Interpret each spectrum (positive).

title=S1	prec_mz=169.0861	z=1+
71.0492; 260 [C4H7O+ (C5H6O2 lost)]
81.0699; 343 [C6H9+ (C3H4O3 lost)]
97.0285; 114 [C5H5O2+ (C4H8O lost)]
99.0441; 999 [C5H7O2+ (C4H6O lost)]
105.0700; 143 [C8H9+ (CH2O2 + H2O lost)]
109.0648; 750 [C7H9O+ (C2H4O2 lost)]
116.0125; 107
123.0805; 343 [C8H11O+ (CH2O2 lost)]
125.0177; 320
125.0598; 131 [C7H9O2+ (C2H4O lost)]
134.0230; 143
151.0754; 496 [C9H11O2+ (H2O lost)]
152.0342; 111
169.0861; 400 [C9H13O3+ precursor]
Interpretation: The ion is C9H13O3+. It comes off at 0.8 min.

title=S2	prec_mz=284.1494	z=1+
57.0702; 104 [C4H9+]
69.0700; 83 [C5H9+]
70.0653; 387 [C4H8N+]
71.0856; 90 [C5H11+]
81.0700; 69 [C6H9+]
83.0856; 66 [C6H11+]
85.1012; 53 [C6H13+]
95.0856; 69 [C7H11+]
97.1013; 62 [C7H13+]
135.1170; 50 [C10H15+]
152.0704; 46 [C8H10NO2+]
170.0812; 192 [C8H12NO3+]
266.1003; 46
284.1494; 999 [C14H22NO5+ precursor]
Interpretation: C14H22NO5+; most likely C14H21NO5 as [M+H]+. No structure assigned. It comes off at 0.8 min.
Ranked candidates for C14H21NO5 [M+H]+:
  CC(C)CC1OC(=O)C2CCCN2C(=O)C(C)OC1=O (in silico): 0.19
  CC(C)CC1OC(=O)C(C)OC(=O)C2CCCN2C1=O (in silico): 0.03
  not listed: 0.78

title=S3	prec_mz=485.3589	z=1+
84.0808; 71 [C5H10N+]
102.0915; 999 [C5H12NO+]
123.1169; 75 [C9H15+]
128.1070; 73 [C7H14NO+]
184.1698; 581 [C11H22NO+]
202.1077; 102 [C9H16NO4+]
302.1964; 153 [C15H28NO5+]
385.2697; 116 [C20H37N2O5+]
485.3587; 829 [C26H49N2O6+ precursor]
Interpretation: C26H49N2O6+; most likely C26H48N2O6 as [M+H]+. No structure assigned. It comes off at 0.8 min.
Ranked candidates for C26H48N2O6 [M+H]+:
  CC1(C)CC(OC(=O)CCC(=O)OC2CC(C)(C)N(CCO)C(C)(C)C2)CC(C)(C)N1CCO: 0.49
  CCON1C(C)(C)CC(OC(=O)CCC(=O)OC2CC(C)(C)N(OCC)C(C)(C)C2)CC1(C)C: 0.05
  not listed: 0.46

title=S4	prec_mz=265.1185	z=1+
70.0653; 999 [C4H8N+]
99.0442; 43 [C5H7O2+]
179.0316; 134
Interpretation: The ion is C13H17N2O4+. It comes off at 0.8 min.

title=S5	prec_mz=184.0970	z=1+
70.0652; 269 [C4H8N+]
71.0493; 56 [C4H7O+]
81.0700; 65 [C6H9+]
97.0649; 39 [C6H9O+ (C3H5NO2 lost)]
115.0390; 39 [C5H7O3+ (C4H7N lost)]
121.0649; 38 [C8H9O+ (CH5NO2 lost)]
121.1012; 62
125.0598; 255 [C7H9O2+ (C2H5NO lost)]
139.0754; 359 [C8H11O2+ (CH3NO lost)]
142.0863; 47 [C7H12NO2+ (C2H2O lost)]
157.0860; 47 [C8H13O3+ (HCN lost)]
166.0862; 159 [C9H12NO2+ (H2O lost)]
167.0703; 204 [C9H11O3+ (NH3 lost)]
184.0968; 999 [C9H14NO3+ precursor]
Interpretation: C9H14NO3+; most likely C9H13NO3 as [M+H]+. No structure assigned. It comes off at 0.8 min.
Ranked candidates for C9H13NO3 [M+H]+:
  3-Aipta, CC(=O)C1=C(O)C(C(C)C)NC1=O: 0.19
  not listed: 0.81

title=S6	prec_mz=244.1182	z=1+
70.0653; 999 [C4H8N+]
86.0601; 89 [C4H8NO+]
102.0914; 107 [C5H12NO+]
113.0598; 226 [C6H9O2+]
126.0914; 243 [C7H12NO+]
139.0391; 103 [C7H7O3+]
151.0728; 65
165.0885; 139
180.1019; 50 [C10H14NO2+ (CH2O2 + H2O lost)]
193.1386; 93
195.0991; 97
202.1076; 47 [C9H16NO4+ (C2H2O lost)]
226.1075; 176 [C11H16NO4+ (H2O lost)]
244.1181; 66 [C11H18NO5+ precursor]
Interpretation: C11H18NO5+; most likely C11H17NO5 as [M+H]+. No structure assigned. It comes off at 0.8 min.

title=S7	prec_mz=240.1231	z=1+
70.0652; 431 [C4H8N+]
89.0597; 49 [C4H9O2+]
125.0235; 41 [C6H5O3+]
125.0598; 54 [C7H9O2+]
127.0754; 55 [C7H11O2+]
139.0390; 58 [C7H7O3+]
142.0499; 44 [C6H8NO3+ (C6H10O lost)]
153.0910; 102 [C9H13O2+ (C3H5NO2 lost)]
180.1018; 67 [C10H14NO2+ (C2H4O2 lost)]
181.0860; 83 [C10H13O3+ (C2H5NO lost)]
198.1126; 999 [C10H16NO3+ (C2H2O lost)]
199.1159; 195
222.1115; 95
240.1232; 177 [C12H18NO4+ precursor]
Interpretation: C12H18NO4+; most likely C12H17NO4 as [M+H]+. No structure assigned. It comes off at 0.8 min.

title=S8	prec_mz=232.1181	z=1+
72.0809; 615
85.0648; 173 [C5H9O+]
86.0601; 204
86.0965; 489
95.0492; 183 [C6H7O+]
97.0648; 326 [C6H9O+]
101.0234; 529 [C4H5O3+]
109.0649; 999 [C7H9O+]
137.0598; 765 [C8H9O2+ (C2H9NO3 lost)]
151.0750; 152 [C9H11O2+ (CH7NO3 lost)]
170.0651; 273
179.0703; 468 [C10H11O3+ (2 H2O + NH3 lost)]
197.0810; 440 [C10H13O4+ (H2O + NH3 lost)]
215.0915; 833 [C10H15O5+ (NH3 lost)]
Interpretation: The ion is C10H18NO5+. It comes off at 0.8 min.

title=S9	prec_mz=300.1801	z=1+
70.0653; 611 [C4H8N+]
81.0700; 64 [C6H9+]
86.0601; 999 [C4H8NO+]
95.0856; 254 [C7H11+]
123.0804; 86 [C8H11O+]
141.0912; 317 [C8H13O2+]
159.1020; 56 [C8H15O3+]
189.0501; 56
197.1174; 271 [C11H17O3+]
259.0592; 55
264.1598; 118 [C15H22NO3+ (2 H2O lost)]
282.1702; 650 [C15H24NO4+ (H2O lost)]
283.1736; 63
300.1806; 339 [C15H26NO5+ precursor]
Interpretation: The ion is C15H26NO5+. It comes off at 0.9 min.

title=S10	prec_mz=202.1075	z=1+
70.0652; 999 [C4H8N+]
71.0492; 238 [C4H7O+]
93.0699; 58 [C7H9+]
95.0856; 71 [C7H11+]
102.0914; 46 [C5H12NO+]
114.0550; 111 [C5H8NO2+ (C4H8O2 lost)]
115.0390; 149 [C5H7O3+ (C4H9NO lost)]
119.0856; 55
137.0962; 58
165.0912; 80
170.0651; 60
183.1018; 128
184.0966; 441 [C9H14NO3+ (H2O lost)]
202.1072; 89 [C9H16NO4+ precursor]
Interpretation: The ion is C9H16NO4+. It comes off at 0.9 min.

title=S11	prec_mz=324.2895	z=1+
62.0603; 999 [C2H8NO+]
70.0652; 390 [C4H8N+]
81.0700; 159 [C6H9+]
93.0700; 173 [C7H9+]
111.0441; 175 [C6H7O2+]
111.0805; 172 [C7H11O+]
129.0547; 209
135.0806; 188 [C9H11O+]
136.0621; 198
139.0393; 153
139.0754; 208 [C8H11O2+]
181.0860; 374
276.9932; 230
324.2893; 187 [C20H38NO2+ precursor]
Interpretation: N-acylethanolamine; NAE 18:2; C20H37NO2; [M+H]+. The chain is known only by its carbons and double bonds. It comes off at 0.9 min.

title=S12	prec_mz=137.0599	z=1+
67.0544; 134 [C5H7+ (C3H2O2 lost)]
71.0492; 129 [C4H7O+ (C4H2O lost)]
79.0543; 179 [C6H7+ (C2H2O2 lost)]
81.0336; 141 [C5H5O+ (C3H4O lost)]
81.0700; 545 [C6H9+ (C2O2 lost)]
91.0543; 401 [C7H7+ (CH2O2 lost)]
94.0652; 135
95.0492; 170 [C6H7O+ (C2H2O lost)]
109.0285; 333 [C6H5O2+ (C2H4 lost)]
109.0649; 450 [C7H9O+ (CO lost)]
119.0492; 435 [C8H7O+ (H2O lost)]
120.0445; 386
127.0391; 209
137.0594; 999 [C8H9O2+ precursor]
Interpretation: The ion is C8H9O2+. It comes off at 0.9 min.

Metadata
Source given for the study: Alternaria
Instrument: Q Exactive
Preparation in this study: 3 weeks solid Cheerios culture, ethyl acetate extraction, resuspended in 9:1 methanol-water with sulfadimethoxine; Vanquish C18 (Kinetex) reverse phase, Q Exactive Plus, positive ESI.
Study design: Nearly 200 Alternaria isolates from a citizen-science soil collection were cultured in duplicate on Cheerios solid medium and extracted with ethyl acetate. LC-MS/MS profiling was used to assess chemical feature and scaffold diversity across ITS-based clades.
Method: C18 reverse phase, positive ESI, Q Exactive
Material: fungal culture extract
Time: 3 weeks
Extract: ethyl acetate
Study: Chemical and Genetic Fungal Diversity
